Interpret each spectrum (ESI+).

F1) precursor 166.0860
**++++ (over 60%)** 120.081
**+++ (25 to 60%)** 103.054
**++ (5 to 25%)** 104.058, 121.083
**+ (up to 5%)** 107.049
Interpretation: Phenylalanine, NC(Cc1ccccc1)C(=O)O; C9H11NO2, [M+H]+. No standard was run. RT = 0.5 min.
Chance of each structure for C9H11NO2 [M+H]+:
93% Phenylalanine, NC(Cc1ccccc1)C(=O)O
7% not listed
Peaks:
m/z 120.081 C8H10N+ phenylalanine immonium
m/z 103.054 C8H7+ loss of CH5NO2

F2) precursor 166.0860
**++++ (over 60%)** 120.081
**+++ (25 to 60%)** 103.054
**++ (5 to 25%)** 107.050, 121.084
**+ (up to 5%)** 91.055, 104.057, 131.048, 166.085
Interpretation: Phenylalanine, NC(Cc1ccccc1)C(=O)O; C9H11NO2, [M+H]+. No standard was run. Likely class: Carboxylic acids and derivatives. RT = 0.6 min.
Chance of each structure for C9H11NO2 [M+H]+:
93% Phenylalanine, NC(Cc1ccccc1)C(=O)O
7% not listed
Peaks:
m/z 166.085 C9H12NO2+ (precursor)
m/z 120.081 C8H10N+ phenylalanine immonium
m/z 107.050 C7H7O+ loss of C2H5NO
m/z 103.054 C8H7+ loss of CH5NO2

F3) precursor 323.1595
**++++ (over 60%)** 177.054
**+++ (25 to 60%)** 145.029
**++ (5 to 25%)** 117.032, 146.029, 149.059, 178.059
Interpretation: C16H23N2O5+; most likely C16H22N2O5 as [M+H]+. No structure assigned. RT = 1.6 min.
Chance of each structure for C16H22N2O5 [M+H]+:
12% Feruloyl lysine, COc1cc(C=CC(=O)NCCCCC(N)C(=O)O)ccc1O (in silico)
3% COc1cc(C=CC(=O)NC(CCCCN)C(=O)O)ccc1O (in silico)
85% not listed
Peaks:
m/z 177.054 C10H9O3+ loss of C6H14N2O2
m/z 149.059 C9H9O2+ loss of C7H14N2O3
m/z 145.029 C9H5O2+ loss of C7H18N2O3
m/z 117.032 C8H5O+

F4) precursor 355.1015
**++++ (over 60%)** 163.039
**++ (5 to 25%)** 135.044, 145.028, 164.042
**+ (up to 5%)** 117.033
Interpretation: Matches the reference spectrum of Chlorogenic Acid. Formula C16H18O9, ion [M+H]+, structure O=C(C=Cc1ccc(O)c(O)c1)OC1CC(O)(C(=O)O)CC(O)C1O. Could also be Cryptochlorogenic acid (O=C(C=Cc1ccc(O)c(O)c1)OC1C(O)CC(O)(C(=O)O)CC1O). Belongs to Organic oxygen compounds > Organooxygen compounds. RT = 2.0 min.
Peaks:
m/z 163.039 C9H7O3+ loss of C7H12O6
m/z 145.028 C9H5O2+
m/z 135.044 C8H7O2+
m/z 117.033 C8H5O+

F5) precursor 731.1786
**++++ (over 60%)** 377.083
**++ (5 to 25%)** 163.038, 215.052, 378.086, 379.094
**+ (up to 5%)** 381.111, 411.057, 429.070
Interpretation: Composition C32H36NaO18+; not identified further. Likely class: Organooxygen compounds. RT = 2.0 min.
Peaks:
m/z 215.052 C7H12NaO6+
m/z 163.038 C9H7O3+

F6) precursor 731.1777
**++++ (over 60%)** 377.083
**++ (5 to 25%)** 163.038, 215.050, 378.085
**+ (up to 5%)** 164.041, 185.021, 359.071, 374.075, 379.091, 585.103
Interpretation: Composition C32H36NaO18+; not identified further. Likely class: Organooxygen compounds. RT = 2.0 min.
Peaks:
m/z 379.091 C23H16NaO4+
m/z 163.038 C9H7O3+

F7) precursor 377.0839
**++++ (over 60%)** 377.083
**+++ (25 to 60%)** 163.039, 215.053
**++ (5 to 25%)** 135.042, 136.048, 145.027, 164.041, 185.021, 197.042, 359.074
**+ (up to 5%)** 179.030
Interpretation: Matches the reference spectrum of Chlorogenic Acid. Formula C16H18O9, ion [M+Na]+, structure O=C(C=Cc1ccc(O)c(O)c1)OC1CC(O)(C(=O)O)CC(O)C1O. Ambiguous: Cryptochlorogenic acid (O=C(C=Cc1ccc(O)c(O)c1)OC1C(O)CC(O)(C(=O)O)CC1O) fits too. Co-elutes with F5, which gives this ion as a fragment: possibly formed in the source. RT = 2.0 min.
Peaks:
m/z 377.083 C16H18NaO9+ (precursor)
m/z 359.074 C16H16NaO8+ loss of H2O
m/z 215.053 C7H12NaO6+ loss of C9H6O3
m/z 197.042 C7H10NaO5+ loss of C9H8O4
m/z 185.021 C9H6NaO3+ loss of C7H12O6
m/z 163.039 C9H7O3+

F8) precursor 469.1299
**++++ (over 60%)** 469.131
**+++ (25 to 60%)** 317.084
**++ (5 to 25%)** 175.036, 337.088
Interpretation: C19H26NaO12+; most likely C19H26O12 as [M+Na]+. No structure assigned. Likely class: Organooxygen compounds. RT = 2.4 min.
Chance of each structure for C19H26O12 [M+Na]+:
12% COc1ccc(C=O)c(OC2OC(COC3OCC(O)C(O)C3O)C(O)C(O)C2O)c1
88% not listed
Peaks:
m/z 469.131 C19H26NaO12+ (precursor)
m/z 337.088 C14H18NaO8+ loss of C5H8O4
m/z 175.036 C8H8NaO3+

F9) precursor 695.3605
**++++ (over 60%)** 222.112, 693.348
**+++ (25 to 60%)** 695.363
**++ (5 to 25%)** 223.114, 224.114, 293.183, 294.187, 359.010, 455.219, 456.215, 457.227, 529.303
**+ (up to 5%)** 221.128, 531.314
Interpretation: C37H51N4O9+; most likely C37H50N4O9 as [M+H]+. No structure assigned. RT = 2.6 min.
Chance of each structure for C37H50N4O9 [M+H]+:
18% O=C(CCc1ccc(O)c(O)c1)NCCCNCCCCN(CCCNC(=O)CCc1ccc(O)c(O)c1)C(=O)CCc1ccc(O)c(O)c1 (in silico)
17% NCCCN(CCCCN(CCCNC(=O)CCc1ccc(O)c(O)c1)C(=O)CCc1ccc(O)c(O)c1)C(=O)CCc1ccc(O)c(O)c1
5% NCCCNCCCCNCCC(C(=O)CCc1ccc(O)c(O)c1)N(C(=O)CCc1ccc(O)c(O)c1)C(=O)CCc1ccc(O)c(O)c1
60% not listed
Peaks:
m/z 695.363 C37H51N4O9+ (precursor)
m/z 293.183 C11H25N4O5+
m/z 222.112 C12H16NO3+
m/z 221.128 C12H17N2O2+

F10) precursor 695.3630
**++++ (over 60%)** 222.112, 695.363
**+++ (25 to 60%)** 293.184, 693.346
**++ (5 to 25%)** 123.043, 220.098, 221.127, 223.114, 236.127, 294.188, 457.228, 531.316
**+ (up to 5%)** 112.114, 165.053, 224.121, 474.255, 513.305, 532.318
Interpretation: C37H51N4O9+; most likely C37H50N4O9 as [M+H]+. No structure assigned. RT = 2.8 min.
Chance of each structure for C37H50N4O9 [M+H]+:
19% NCCCN(CCCCN(CCCNC(=O)CCc1ccc(O)c(O)c1)C(=O)CCc1ccc(O)c(O)c1)C(=O)CCc1ccc(O)c(O)c1
19% O=C(CCc1ccc(O)c(O)c1)NCCCNCCCCN(CCCNC(=O)CCc1ccc(O)c(O)c1)C(=O)CCc1ccc(O)c(O)c1 (in silico)
62% not listed
Peaks:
m/z 695.363 C37H51N4O9+ (precursor)
m/z 531.316 C28H43N4O6+ loss of C9H8O3
m/z 457.228 C20H33N4O8+
m/z 236.127 C13H18NO3+
m/z 222.112 C12H16NO3+
m/z 221.127 C12H17N2O2+
m/z 220.098 C12H14NO3+

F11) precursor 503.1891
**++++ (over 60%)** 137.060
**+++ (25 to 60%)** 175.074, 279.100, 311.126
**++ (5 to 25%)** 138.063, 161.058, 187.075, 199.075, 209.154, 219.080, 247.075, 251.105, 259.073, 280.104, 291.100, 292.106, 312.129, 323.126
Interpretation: Composition C26H31O10+; not identified further. RT = 2.8 min.
Peaks:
m/z 323.126 C20H19O4+ loss of C6H12O6
m/z 311.126 C19H19O4+ loss of C7H12O6
m/z 291.100 C19H15O3+
m/z 279.100 C18H15O3+
m/z 259.073 C18H11O2+
m/z 251.105 C17H15O2+
m/z 247.075 C17H11O2+
m/z 219.080 C16H11O+
m/z 209.154 C13H21O2+
m/z 199.075 C13H11O2+
m/z 187.075 C12H11O2+
m/z 175.074 C11H11O2+
m/z 161.058 C10H9O2+
m/z 137.060 C8H9O2+

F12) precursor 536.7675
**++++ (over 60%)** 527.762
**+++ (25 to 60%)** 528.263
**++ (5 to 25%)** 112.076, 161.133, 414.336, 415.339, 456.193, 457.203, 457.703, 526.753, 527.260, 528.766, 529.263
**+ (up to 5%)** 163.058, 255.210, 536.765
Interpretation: No annotation. RT = 3.0 min

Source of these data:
Sample origin: Solanum lycopersicum
MS platform: maXis
Study design: Untargeted LC-MS/MS metabolomics of dissected aerial tissues (leaf, stem, flower, fruit, petiole) of tomato, pepper and Bluewitch nightshade plants, to map metabolite distribution across plant parts for 3D imaging. Tissue types are compared within each species.
Preparation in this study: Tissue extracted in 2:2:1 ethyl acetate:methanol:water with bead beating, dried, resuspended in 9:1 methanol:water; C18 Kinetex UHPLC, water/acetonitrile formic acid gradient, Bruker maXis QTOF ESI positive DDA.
Material: stem
Method: maXis QTOF, C18, positive mode
Study: 3D Nightshade MaXis
Accession: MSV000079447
